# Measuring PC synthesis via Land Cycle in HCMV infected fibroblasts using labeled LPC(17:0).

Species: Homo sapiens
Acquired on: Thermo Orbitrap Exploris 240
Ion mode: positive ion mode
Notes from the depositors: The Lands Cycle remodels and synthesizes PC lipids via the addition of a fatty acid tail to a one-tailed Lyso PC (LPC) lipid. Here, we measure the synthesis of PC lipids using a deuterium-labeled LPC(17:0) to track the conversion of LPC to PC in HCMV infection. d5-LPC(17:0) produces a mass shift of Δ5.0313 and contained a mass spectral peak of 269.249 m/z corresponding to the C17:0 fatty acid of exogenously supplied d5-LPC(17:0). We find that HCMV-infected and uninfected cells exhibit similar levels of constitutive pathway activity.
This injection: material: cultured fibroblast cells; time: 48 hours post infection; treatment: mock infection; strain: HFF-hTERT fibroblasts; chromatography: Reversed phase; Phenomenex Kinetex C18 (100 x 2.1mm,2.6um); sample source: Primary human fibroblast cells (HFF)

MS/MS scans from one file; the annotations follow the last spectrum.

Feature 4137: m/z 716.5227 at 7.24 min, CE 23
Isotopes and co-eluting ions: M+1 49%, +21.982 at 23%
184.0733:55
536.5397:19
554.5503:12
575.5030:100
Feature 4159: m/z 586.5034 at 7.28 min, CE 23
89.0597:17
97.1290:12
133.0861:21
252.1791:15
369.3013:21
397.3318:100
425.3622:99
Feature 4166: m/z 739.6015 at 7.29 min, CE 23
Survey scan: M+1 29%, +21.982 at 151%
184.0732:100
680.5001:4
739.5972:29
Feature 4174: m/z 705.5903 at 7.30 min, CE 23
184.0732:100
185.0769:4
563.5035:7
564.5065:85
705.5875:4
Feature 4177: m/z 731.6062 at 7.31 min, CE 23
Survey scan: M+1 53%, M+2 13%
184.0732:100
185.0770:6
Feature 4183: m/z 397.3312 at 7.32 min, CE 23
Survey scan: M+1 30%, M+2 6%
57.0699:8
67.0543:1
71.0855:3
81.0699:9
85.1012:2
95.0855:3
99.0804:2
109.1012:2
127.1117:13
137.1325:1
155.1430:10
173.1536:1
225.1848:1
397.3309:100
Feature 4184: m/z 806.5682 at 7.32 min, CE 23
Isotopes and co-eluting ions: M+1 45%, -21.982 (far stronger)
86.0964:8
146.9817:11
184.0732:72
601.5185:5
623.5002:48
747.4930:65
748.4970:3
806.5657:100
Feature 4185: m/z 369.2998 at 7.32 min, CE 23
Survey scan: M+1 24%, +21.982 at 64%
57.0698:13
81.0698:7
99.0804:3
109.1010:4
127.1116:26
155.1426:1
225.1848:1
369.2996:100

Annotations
4137 (716.5227): The ion is C39H75NO8P+. Likely class: Glycerophospholipids. Confidence 0.99.
Annotated peaks: 575.5030 = C37H67O4+; 554.5503 = C35H72NO3+; 536.5397 = C35H70NO2+; 184.0733 = C5H15NO4P+
4159 (586.5034): Likely formula C34H64O6 ([M+NH4]+, ion C34H68NO6+). Likely class: Glycerolipids. Confidence 0.98.
Annotated peaks: 425.3622 = C26H49O4+; 397.3318 = C24H45O4+
4166 (739.6015): No confident match or formula.
4174 (705.5903): Lipid SM 34:0;O2 (C39H81N2O6P, [M+H]+); chains and positions are not fixed. Confidence 0.98.
Annotated peaks: 705.5875 = C39H82N2O6P+ (precursor); 184.0732 = C5H15NO4P+
4177 (731.6062): The ion is C41H84N2O6P+. Likely class: Sphingolipids. Confidence 1.00.
Annotated peaks: 184.0732 = C5H15NO4P+
4183 (397.3312): The ion is C24H45O4+. Likely class: Fatty Acyls. Possibly formed in the source. Confidence 0.99.
Annotated peaks: 397.3309 = C24H45O4+ (precursor); 225.1848 = C14H25O2+; 173.1536 = C10H21O2+; 155.1430 = C10H19O+; 137.1325 = C10H17+; 127.1117 = C8H15O+; 109.1012 = C8H13+; 99.0804 = C6H11O+; 95.0855 = C7H11+; 85.1012 = C6H13+; 81.0699 = C6H9+; 71.0855 = C5H11+; 67.0543 = C5H7+; 57.0699 = C4H9+
4184 (806.5682): The ion is C44H82NNaO8P+. Likely class: Glycerophospholipids.
Annotated peaks: 806.5657 = C44H82NNaO8P+ (precursor); 747.4930 = C41H73NaO8P+; 601.5185 = C39H69O4+; 146.9817 = C2H5NaO4P+; 86.0964 = C5H12N+
4185 (369.2998): The ion is C22H41O4+. Likely class: Fatty Acyls. Possibly formed in the source.
Annotated peaks: 369.2996 = C22H41O4+ (precursor); 225.1848 = C14H25O2+; 155.1426 = C10H19O+; 127.1116 = C8H15O+; 109.1010 = C8H13+; 99.0804 = C6H11O+; 81.0698 = C6H9+; 57.0698 = C4H9+
